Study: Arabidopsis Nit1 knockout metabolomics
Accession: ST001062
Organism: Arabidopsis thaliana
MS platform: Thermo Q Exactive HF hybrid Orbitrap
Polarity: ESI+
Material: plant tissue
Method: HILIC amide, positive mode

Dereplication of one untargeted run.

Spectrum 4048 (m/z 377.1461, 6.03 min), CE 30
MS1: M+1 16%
57.0339 : 4% (C3H5O+)
69.0337 : 6% (C4H5O+)
71.0491 : 2% (C4H7O+)
75.0440 : 2% (C3H7O2+)
81.0337 : 3% (C5H5O+)
99.0441 : 5% (C5H7O2+)
172.0871 : 2% (C10H10N3+)
243.0880 : 67% (C12H11N4O2+)
359.1360 : 5% (C17H19N4O5+ (loss of H2O))
377.1457 : 100% (C17H21N4O6+ (precursor))
Result: Putatively Riboflavin (C17H20N4O6, [M+H]+): Cc1cc2nc3c(=O)[nH]c(=O)nc-3n(CC(O)C(O)C(O)CO)c2cc1C. (Pteridines and derivatives)

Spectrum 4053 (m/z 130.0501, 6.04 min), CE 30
70.0653 : 17%
84.0445 : 100% (C4H6NO+ (loss of CH2O2))
103.0544 : 33%
128.0497 : 7%
Result: Ion formula C5H8NO3+; adduct and structure open. Possibly formed in the source. (p = 1.00)

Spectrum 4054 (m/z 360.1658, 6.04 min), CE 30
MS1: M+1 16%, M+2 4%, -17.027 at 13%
99.0440 : 12% (C5H7O2+)
105.0700 : 16% (C8H9+)
107.0857 : 20% (C8H11+)
121.1013 : 20% (C9H13+)
145.1014 : 21% (C11H13+)
163.1118 : 83% (C11H15O+)
181.1224 : 25% (C11H17O2+)
191.1068 : 100% (C12H15O2+)
209.1174 : 26% (C12H17O3+)
227.1278 : 50% (C12H19O4+)
Result: Ion formula C16H26NO8+; adduct and structure open. (p = 0.98)

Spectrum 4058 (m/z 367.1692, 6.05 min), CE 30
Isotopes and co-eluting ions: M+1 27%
100.0216 : 4% (C4H6NS+)
116.0166 : 2% (C4H6NOS+)
144.0115 : 2% (C5H6NO2S+)
147.1169 : 1% (C11H15+)
157.0430 : 2% (C6H9N2OS+)
162.0222 : 4% (C5H8NO3S+)
203.0487 : 27% (C7H11N2O3S+)
264.1415 : 3% (C15H22NOS+)
321.1631 : 2% (C17H25N2O2S+ (loss of CH2O2))
367.1687 : 100% (C18H27N2O4S+ (precursor))
Result: Ion formula C18H27N2O4S+; adduct and structure open. Likely class: Carboxylic acids and derivatives. (p = 0.96)

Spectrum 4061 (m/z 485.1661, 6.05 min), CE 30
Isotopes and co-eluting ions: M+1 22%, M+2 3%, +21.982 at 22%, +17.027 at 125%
85.0285 : 48% (C4H5O2+)
109.0285 : 6% (C6H5O2+)
127.0391 : 10% (C6H7O3+)
135.0805 : 9% (C9H11O+)
153.0911 : 20% (C9H13O2+)
177.0912 : 16% (C11H13O2+)
191.1068 : 6% (C12H15O2+)
209.1175 : 19% (C12H17O3+)
219.1018 : 25% (C13H15O3+)
237.1123 : 100% (C13H17O4+)
Result: Ion C22H29O12+, likely [M+H]+ of C22H28O12; structure open. (p = 0.94)

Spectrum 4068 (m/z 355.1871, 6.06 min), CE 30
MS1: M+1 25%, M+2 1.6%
84.0445 : 41% (C4H6NO+)
105.0700 : 38% (C8H9+)
129.0659 : 52% (C5H9N2O2+)
130.0500 : 100% (C5H8NO3+)
147.0765 : 68% (C5H11N2O3+)
149.0963 : 35% (C10H13O+)
163.1119 : 82% (C11H15O+)
191.1068 : 97% (C12H15O2+)
226.1440 : 42% (C12H20NO3+)
355.1869 : 39% (C17H27N2O6+ (precursor))
Result: Ion C17H27N2O6+, likely [M+H]+ of C17H26N2O6; structure open. Likely class: Carboxylic acids and derivatives. (p = 0.78)

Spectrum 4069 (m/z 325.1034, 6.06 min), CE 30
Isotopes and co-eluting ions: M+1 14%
150.0551 : 100% (C8H8NO2+)
325.1036 : 7% (C14H17N2O7+ (precursor))
Result: Ion formula C14H17N2O7+; adduct and structure open. (p = 0.99)

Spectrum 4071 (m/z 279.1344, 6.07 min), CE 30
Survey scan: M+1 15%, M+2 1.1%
72.0809 : 27% (C4H10N+)
86.0967 : 2%
89.1074 : 28% (C4H13N2+)
173.0236 : 8%
191.0340 : 100% (C10H7O4+ (loss of C4H12N2))
244.0972 : 7% (C14H14NO3+ (loss of H2O + NH3))
261.1237 : 5% (C14H17N2O3+ (loss of H2O))
262.1077 : 18% (C14H16NO4+ (loss of NH3))
279.1342 : 57% (C14H19N2O4+ (precursor))
Result: Ion C14H19N2O4+, likely [M+H]+ of C14H18N2O4; structure open. Likely class: Cinnamic acids and derivatives. (p = 0.99).
Structure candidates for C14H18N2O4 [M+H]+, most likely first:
NCCCCNC(=O)C=Cc1ccc(O)c(C(=O)O)c1 (in silico) 0.12
something else 0.88

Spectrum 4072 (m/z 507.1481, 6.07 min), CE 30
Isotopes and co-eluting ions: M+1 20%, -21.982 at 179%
185.0423 : 1%
212.9247 : 2%
213.1244 : 1%
227.0531 : 2% (C8H12NaO6+)
259.0945 : 27% (C13H16NaO4+)
271.0428 : 5% (C9H12NaO8+)
287.0897 : 1%
421.1473 : 6% (C19H26NaO9+ (loss of C3H2O3))
463.1580 : 25% (C21H28NaO10+ (loss of CO2))
507.1478 : 100% (C22H28NaO12+ (precursor))
Result: Ion C22H28NaO12+, likely [M+Na]+ of C22H28O12; structure open. (p = 0.99)

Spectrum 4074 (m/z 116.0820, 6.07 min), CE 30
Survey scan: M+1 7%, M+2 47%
57.0338 : 4% (C3H5O+ (loss of CH5N3))
60.0559 : 12%
70.0653 : 10%
72.0558 : 13%
74.0601 : 8% (C3H8NO+ (loss of CH2N2))
98.0715 : 74% (C4H8N3+ (loss of H2O))
99.0554 : 2% (C4H7N2O+ (loss of NH3))
116.0820 : 100% (C4H10N3O+ (precursor))
Result: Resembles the [M+H]+ spectrum of 3-Guanidinopropionic acid (N=C(N)NCCC(=O)O, m/z 132.0768); the precursor differs by -O. Formula C4H9N3O, [M+H]+. Treat the relationship as a lead only.

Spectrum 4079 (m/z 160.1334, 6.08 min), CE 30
55.0546 : 6% (C4H7+)
95.0492 : 6%
97.1013 : 11% (C7H13+ (loss of CH5NO2))
100.0758 : 22% (C5H10NO+ (loss of C3H8O))
114.1278 : 100% (C7H16N+ (loss of CH2O2))
130.0653 : 15%
132.0809 : 23%
145.0524 : 9%
148.0758 : 9%
158.0715 : 10%
Result: Ion formula C8H18NO2+; adduct and structure open. Likely class: Carboxylic acids and derivatives. (p = 1.00)

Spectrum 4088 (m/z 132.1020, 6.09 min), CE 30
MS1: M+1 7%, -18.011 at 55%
55.0547 : 20% (C4H7+ (loss of C2H7NO2))
58.0657 : 10% (C3H8N+ (loss of C3H6O2))
60.0447 : 22% (C2H6NO+ (loss of C4H8O))
72.0445 : 20% (C3H6NO+ (loss of C3H8O))
72.0810 : 57% (C4H10N+ (loss of C2H4O2))
73.0650 : 53% (C4H9O+ (loss of C2H5NO))
90.0913 : 64% (C4H12NO+ (loss of C2H2O))
114.0916 : 100% (C6H12NO+ (loss of H2O))
132.1021 : 34% (C6H14NO2+ (precursor))
Result: Ion C6H14NO2+, likely [M+H]+ of C6H13NO2; structure open. Likely class: Carboxylic acids and derivatives. (p = 0.98).
Structure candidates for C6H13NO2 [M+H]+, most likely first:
N-(4-hydroxybutyl)acetamide, CC(=O)NCCCCO 0.48
something else 0.52

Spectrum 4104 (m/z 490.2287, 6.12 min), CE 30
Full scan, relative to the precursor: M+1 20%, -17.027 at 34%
85.0285 : 16% (C4H5O2+)
127.0390 : 17% (C6H7O3+)
131.0856 : 13% (C10H11+)
147.0805 : 17% (C10H11O+)
151.0755 : 46% (C9H11O2+)
161.1326 : 15% (C12H17+)
189.1275 : 100% (C13H17O+)
191.1432 : 21% (C13H19O+)
207.1382 : 54% (C13H19O2+)
225.1488 : 24% (C13H21O3+)
Result: Ion C22H36NO11+, likely [M+NH4]+ of C22H32O11; structure open. (p = 0.97)

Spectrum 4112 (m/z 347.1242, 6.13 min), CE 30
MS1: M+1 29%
255.0763 : 3% (C14H11N2O3+ (loss of C3H8O3))
269.0918 : 4% (C15H13N2O3+ (loss of C2H6O3))
273.0879 : 3% (C14H13N2O4+ (loss of C3H6O2))
283.1082 : 9% (C16H15N2O3+ (loss of CH2O2 + H2O))
293.0917 : 4% (C17H13N2O3+ (loss of 3 H2O))
301.1178 : 3% (C16H17N2O4+ (loss of CH2O2))
311.1030 : 30% (C17H15N2O4+ (loss of 2 H2O))
319.1295 : 3% (C16H19N2O5+ (loss of CO))
329.1135 : 64% (C17H17N2O5+ (loss of H2O))
347.1241 : 100% (C17H19N2O6+ (precursor))
Result: Ion C17H19N2O6+, likely [M+H]+ of C17H18N2O6; structure open. (p = 0.89).
Structure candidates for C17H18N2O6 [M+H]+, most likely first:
O=Cc1cc(CCC(=O)O)c(Cc2[nH]c(C=O)cc2CCC(=O)O)[nH]1 0.21
something else 0.79

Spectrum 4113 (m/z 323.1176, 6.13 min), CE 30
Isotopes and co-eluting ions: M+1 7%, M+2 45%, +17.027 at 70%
122.0714 : 36% (C6H8N3+)
144.0479 : 40% (C6H10NOS+)
161.0963 : 3%
180.0770 : 100% (C8H10N3O2+)
207.0648 : 2%
220.1082 : 6% (C11H14N3O2+)
323.1169 : 20% (C14H19N4O3S+ (precursor))
Result: Ion C14H19N4O3S+; neutral C14H18N4O3S, RDBE 8; structure open.

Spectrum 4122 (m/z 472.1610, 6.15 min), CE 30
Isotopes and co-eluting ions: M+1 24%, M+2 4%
118.0321 : 5%
201.0547 : 15% (C12H9O3+)
233.0599 : 8% (C16H9O2+)
237.0911 : 5% (C16H13O2+)
265.0862 : 21% (C17H13O3+)
292.0730 : 9%
293.0810 : 28% (C18H13O4+)
297.1124 : 6% (C18H17O4+)
307.0966 : 47% (C19H15O4+)
325.1071 : 100% (C19H17O5+)
Result: Ion formula C24H26NO9+; adduct and structure open. (p = 0.99)

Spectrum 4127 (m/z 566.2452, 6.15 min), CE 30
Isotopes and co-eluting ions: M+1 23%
60.0559 : 20%
99.0441 : 27% (C5H7O2+)
133.1013 : 28% (C10H13+)
161.0962 : 48% (C11H13O+)
163.1118 : 69% (C11H15O+)
179.1069 : 66% (C11H15O2+)
189.0912 : 32% (C12H13O2+)
207.1017 : 32% (C12H15O3+)
225.1124 : 100% (C12H17O4+)
251.0912 : 13% (C13H15O5+)
Result: Ion C24H40NO14+, likely [M+NH4]+ of C24H36O14; structure open. (p = 0.98)

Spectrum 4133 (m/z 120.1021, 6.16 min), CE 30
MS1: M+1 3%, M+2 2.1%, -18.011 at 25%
56.0499 : 6% (C3H6N+ (loss of C2H8O2))
58.0655 : 12% (C3H8N+ (loss of C2H6O2))
74.0601 : 3%
84.0809 : 45% (C5H10N+ (loss of 2 H2O))
102.0915 : 100% (C5H12NO+ (loss of H2O))
120.1021 : 56% (C5H14NO2+ (precursor))
Result: Ion C5H14NO2+, likely [M+H]+ of C5H13NO2; structure open. (p = 0.97).
Structure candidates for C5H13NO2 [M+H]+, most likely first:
3-(ethylamino)propane-1,2-diol, CCNCC(O)CO 0.16
something else 0.84

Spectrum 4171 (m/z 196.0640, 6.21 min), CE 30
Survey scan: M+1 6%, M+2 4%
70.0653 : 1% (C4H8N+)
100.0758 : 9% (C5H10NO+ methylene-morpholinium)
108.0115 : 1% (C2H6NO2S+ (loss of C4H8O2))
114.0915 : 3% (C6H12NO+ (loss of H2O3S))
152.0377 : 2% (C4H10NO3S+ (loss of C2H4O))
196.0640 : 100% (C6H14NO4S+ (precursor))
Result: Neutral formula C6H13NO4S ([M+H]+); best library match MES, SMILES N1(CCS(=O)(=O)O)CCOCC1. Class: Oxazinanes.

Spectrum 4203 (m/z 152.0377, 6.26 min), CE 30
56.0498 : 1%
70.0653 : 47% (C4H8N+ (loss of H2O3S))
71.0731 : 1%
108.0114 : 43% (C2H6NO2S+ (loss of C2H4O))
108.9955 : 1%
134.0271 : 14% (C4H8NO2S+ (loss of H2O))
152.0377 : 100% (C4H10NO3S+ (precursor))
Result: Ion formula C4H10NO3S+; adduct and structure open. (p = 1.00)

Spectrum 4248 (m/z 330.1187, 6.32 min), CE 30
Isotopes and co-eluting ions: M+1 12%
150.0551 : 100% (C8H8NO2+)
168.0657 : 70% (C8H10NO3+)
Result: Ion C14H20NO8+, likely [M+H]+ of C14H19NO8; structure open. (p = 0.96)

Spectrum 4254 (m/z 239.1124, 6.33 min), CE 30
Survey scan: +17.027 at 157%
61.0287 : 6% (C2H5O2+)
69.0337 : 8% (C4H5O+)
85.0285 : 100% (C4H5O2+)
91.0391 : 7% (C3H7O3+)
97.0286 : 20% (C5H5O2+)
109.0285 : 7% (C6H5O2+)
127.0391 : 26% (C6H7O3+)
145.0497 : 33% (C6H9O4+ (loss of C3H10O3))
163.0602 : 5% (C6H11O5+ (loss of C3H8O2))
196.0642 : 9%
Result: Ion C9H19O7+, likely [M+H]+ of C9H18O7; structure open. Likely class: Organooxygen compounds. (p = 0.99)

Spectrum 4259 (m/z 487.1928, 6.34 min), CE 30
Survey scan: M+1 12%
85.0286 : 8% (C4H5O2+)
118.0651 : 4%
130.0653 : 94% (C9H8N+)
172.0757 : 6% (C11H10NO+)
184.0761 : 4%
198.0918 : 4%
226.0864 : 4% (C14H12NO2+)
244.0970 : 69% (C14H14NO3+)
262.1077 : 80% (C14H16NO4+)
308.1132 : 100% (C15H18NO6+)
Result: Ion formula C21H31N2O11+; adduct and structure open. (p = 1.00)

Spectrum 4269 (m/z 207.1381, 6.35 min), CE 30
95.0857 : 100% (C7H11+)
119.0494 : 43% (C8H7O+ (loss of C5H12O))
123.0806 : 98% (C8H11O+ (loss of C5H8O))
147.0442 : 49%
149.0963 : 89% (C10H13O+ (loss of C3H6O))
161.0966 : 23% (C11H13O+ (loss of C2H6O))
161.1326 : 38% (C12H17+ (loss of CH2O2))
175.0392 : 93%
189.1277 : 45% (C13H17O+ (loss of H2O))
207.1385 : 85% (C13H19O2+ (precursor))
Result: Ion formula C13H19O2+; adduct and structure open. (p = 1.00)

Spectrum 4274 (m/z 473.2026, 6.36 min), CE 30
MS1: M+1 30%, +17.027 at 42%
85.0649 : 15% (C5H9O+)
95.0857 : 68% (C7H11+)
113.0600 : 20% (C6H9O2+)
119.0858 : 13% (C9H11+)
123.0806 : 44% (C8H11O+)
135.1171 : 21% (C10H15+)
149.0963 : 40% (C10H13O+)
161.1325 : 20% (C12H17+)
189.1275 : 25% (C13H17O+)
207.1383 : 100% (C13H19O2+)
Result: Ion C22H33O11+, likely [M+H]+ of C22H32O11; structure open. (p = 0.91)

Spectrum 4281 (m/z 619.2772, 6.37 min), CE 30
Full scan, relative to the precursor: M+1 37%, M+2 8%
164.0707 : 34% (C9H10NO2+)
297.1237 : 21% (C17H17N2O3+)
311.1393 : 82% (C18H19N2O3+)
313.1548 : 37% (C18H21N2O3+)
337.1185 : 40% (C19H17N2O4+)
339.1343 : 58% (C19H19N2O4+)
452.2184 : 100% (C25H30N3O5+)
460.1870 : 36% (C26H26N3O5+)
478.1978 : 20% (C26H28N3O6+)
601.2662 : 30% (C33H37N4O7+ (loss of H2O))
Result: Ion C33H39N4O8+, likely [M+H]+ of C33H38N4O8; structure open. Likely class: Tetrapyrroles and derivatives. (p = 0.98).
Structure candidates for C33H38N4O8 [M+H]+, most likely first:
C=CC1=C(C)C(Cc2[nH]c(C3c4[nH]c(CC5NC(=O)C(C)=C5CCO)c(C)c4C(=O)C3C(=O)O)c(CCC(=O)O)c2C)NC1=O (in silico) 0.17
something else 0.83

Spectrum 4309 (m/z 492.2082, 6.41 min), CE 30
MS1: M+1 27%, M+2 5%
85.0285 : 48% (C4H5O2+)
105.0185 : 30% (C3H5O4+)
109.0285 : 28% (C6H5O2+)
127.0391 : 58% (C6H7O3+)
163.1119 : 62% (C11H15O+)
181.1223 : 29% (C11H17O2+)
191.1069 : 98% (C12H15O2+)
209.1179 : 40% (C12H17O3+)
209.1535 : 53% (C13H21O2+)
227.1280 : 100% (C12H19O4+)
Result: Ion C21H34NO12+, likely [M+NH4]+ of C21H30O12; structure open. (p = 0.99)

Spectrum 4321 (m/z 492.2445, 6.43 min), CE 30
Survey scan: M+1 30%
85.0286 : 51% (C4H5O2+)
127.0392 : 65% (C6H7O3+)
133.1014 : 31% (C10H13+)
163.1122 : 53% (C11H15O+)
175.1483 : 37% (C13H19+)
191.1069 : 82% (C12H15O2+)
191.1429 : 40% (C13H19O+)
209.1186 : 36%
209.1537 : 100% (C13H21O2+)
227.1282 : 87% (C12H19O4+)
Result: Ion C22H38NO11+, likely [M+NH4]+ of C22H34O11; structure open. (p = 0.89)

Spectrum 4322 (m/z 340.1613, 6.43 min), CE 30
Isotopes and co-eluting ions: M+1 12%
85.0286 : 85% (C4H5O2+)
87.0078 : 25% (C3H3O3+)
97.0286 : 26% (C5H5O2+)
105.0184 : 100% (C3H5O4+)
109.0285 : 23% (C6H5O2+)
127.0391 : 90% (C6H7O3+)
145.0497 : 46% (C6H9O4+)
159.0290 : 16% (C6H7O5+)
231.0503 : 29%
294.1163 : 14%
Result: Ion C13H26NO9+, likely [M+NH4]+ of C13H22O9; structure open. (p = 0.99).
Structure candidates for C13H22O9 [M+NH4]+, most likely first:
CCCCOC1OC(COC(=O)CC(=O)O)C(O)C(O)C1O (in silico) 0.11
CC(C)COC1OC(COC(=O)CC(=O)O)C(O)C(O)C1O (in silico) 0.03
something else 0.86

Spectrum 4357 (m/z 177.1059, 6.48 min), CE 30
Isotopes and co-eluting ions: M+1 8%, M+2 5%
68.0497 : 7% (C4H6N+)
85.0762 : 14% (C4H9N2+ (loss of C3H8OS))
111.0918 : 61% (C6H11N2+ (loss of CH6OS))
112.0759 : 7% (C6H10NO+ (loss of CH7NS))
113.1075 : 100% (C6H13N2+ (loss of CH4OS))
129.0371 : 12%
145.0287 : 7%
159.0950 : 8% (C7H15N2S+ (loss of H2O))
160.0793 : 22% (C7H14NOS+ (loss of NH3))
177.1059 : 34% (C7H17N2OS+ (precursor))
Result: Ion formula C7H17N2OS+; adduct and structure open. (p = 0.98).
Structure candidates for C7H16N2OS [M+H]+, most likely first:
CSCCCCCC(N)=NO (in silico) 0.08
C[S+]([O-])CCCCCC(=N)N (in silico) 0.08
something else 0.84

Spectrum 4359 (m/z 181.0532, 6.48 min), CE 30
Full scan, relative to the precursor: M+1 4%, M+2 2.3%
53.0390 : 6% (C4H5+)
57.0339 : 2%
81.0337 : 100% (C5H5O+)
99.0443 : 8% (C5H7O2+ (loss of CH6O2S))
117.0548 : 8% (C5H9O3+ (loss of CH4OS))
121.0321 : 5% (C4H9O2S+ (loss of C2H4O2))
145.0320 : 18% (C6H9O2S+ (loss of 2 H2O))
149.0597 : 2%
163.0425 : 25% (C6H11O3S+ (loss of H2O))
181.0532 : 7% (C6H13O4S+ (precursor))
Result: Ion formula C6H13O4S+; adduct and structure open. (p = 0.99)

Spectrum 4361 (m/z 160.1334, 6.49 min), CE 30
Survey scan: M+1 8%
55.0546 : 4% (C4H7+)
60.0811 : 19% (C3H10N+)
83.0493 : 3% (C5H7O+ (loss of C3H11NO))
95.0493 : 4%
96.0809 : 4% (C6H10N+ (loss of C2H8O2))
101.0599 : 26% (C5H9O2+ (loss of C3H9N))
105.0449 : 2%
114.0915 : 8% (C6H12NO+ (loss of C2H6O))
142.9960 : 3%
160.1334 : 100% (C8H18NO2+ (precursor))
Result: Ion formula C8H18NO2+; adduct and structure open. (p = 1.00)

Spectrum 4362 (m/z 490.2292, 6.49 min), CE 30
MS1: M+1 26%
85.0285 : 8% (C4H5O2+)
127.0391 : 10% (C6H7O3+)
131.0857 : 21% (C10H11+)
135.0806 : 13% (C9H11O+)
147.0806 : 26% (C10H11O+)
151.0755 : 54% (C9H11O2+)
171.1170 : 11% (C13H15+)
189.1276 : 100% (C13H17O+)
191.1432 : 25% (C13H19O+)
207.1381 : 11% (C13H19O2+)
Result: Ion C22H36NO11+, likely [M+NH4]+ of C22H32O11; structure open. (p = 0.98)

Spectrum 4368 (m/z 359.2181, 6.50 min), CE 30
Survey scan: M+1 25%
129.0660 : 47% (C5H9N2O2+)
130.0501 : 66% (C5H8NO3+)
135.1170 : 66% (C10H15+)
147.0766 : 56% (C5H11N2O3+)
149.1328 : 29% (C11H17+)
153.1277 : 27% (C10H17O+)
177.1277 : 36% (C12H17O+)
212.1648 : 43% (C12H22NO2+)
324.1808 : 24% (C17H26NO5+ (loss of H2O + NH3))
341.2075 : 100% (C17H29N2O5+ (loss of H2O))
Result: Ion C17H31N2O6+, likely [M+H]+ of C17H30N2O6; structure open. Likely class: Carboxylic acids and derivatives. (p = 0.96).
Structure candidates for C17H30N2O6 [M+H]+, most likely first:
CC(=O)CCCCCCCC(O)CC(=O)NC(CCC(N)=O)C(=O)O (in silico) 0.13
something else 0.87

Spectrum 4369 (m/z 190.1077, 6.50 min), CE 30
60.0448 : 6% (C2H6NO+)
84.0809 : 27% (C5H10N+)
85.0649 : 33% (C5H9O+)
102.0915 : 54% (C5H12NO+ (loss of C3H4O3))
132.0887 : 3%
144.0659 : 3%
144.1021 : 100% (C7H14NO2+ (loss of CH2O2))
148.0969 : 26% (C6H14NO3+ (loss of C2H2O))
173.0925 : 3%
190.1074 : 9% (C8H16NO4+ (precursor))
Result: Ion formula C8H16NO4+; adduct and structure open. (p = 1.00)

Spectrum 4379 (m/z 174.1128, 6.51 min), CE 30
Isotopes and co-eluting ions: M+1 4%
69.0336 : 2%
70.0653 : 14% (C4H8N+)
86.0602 : 26% (C4H8NO+ (loss of C4H8O2))
110.0966 : 11% (C7H12N+ (loss of CH2O2 + H2O))
114.0551 : 26% (C5H8NO2+ (loss of C3H8O))
115.0391 : 5% (C5H7O3+ (loss of C3H9N))
128.1071 : 69% (C7H14NO+ (loss of CH2O2))
132.0656 : 7% (C5H10NO3+ (loss of C3H6))
156.1021 : 43% (C8H14NO2+ (loss of H2O))
174.1127 : 100% (C8H16NO3+ (precursor))
Result: Ion C8H16NO3+, likely [M+H]+ of C8H15NO3; structure open. Likely class: Carboxylic acids and derivatives. (p = 0.95)

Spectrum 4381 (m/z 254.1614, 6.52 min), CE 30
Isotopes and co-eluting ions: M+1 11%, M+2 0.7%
59.0607 : 9% (C2H7N2+)
167.1181 : 2%
194.1291 : 8% (C10H16N3O+ (loss of CH4N2O))
195.1130 : 64% (C10H15N2O2+ (loss of CH5N3))
237.1348 : 4% (C11H17N4O2+ (loss of NH3))
254.1613 : 100% (C11H20N5O2+ (precursor))
Result: Ion formula C11H20N5O2+; adduct and structure open. Likely class: Carboxylic acids and derivatives. (p = 1.00)

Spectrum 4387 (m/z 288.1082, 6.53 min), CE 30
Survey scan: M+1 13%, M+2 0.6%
108.0445 : 28% (C6H6NO+)
126.0551 : 100% (C6H8NO2+)
288.1075 : 2% (C12H18NO7+ (precursor))
Result: Ion C12H18NO7+, likely [M+H]+ of C12H17NO7; structure open. (p = 0.99)
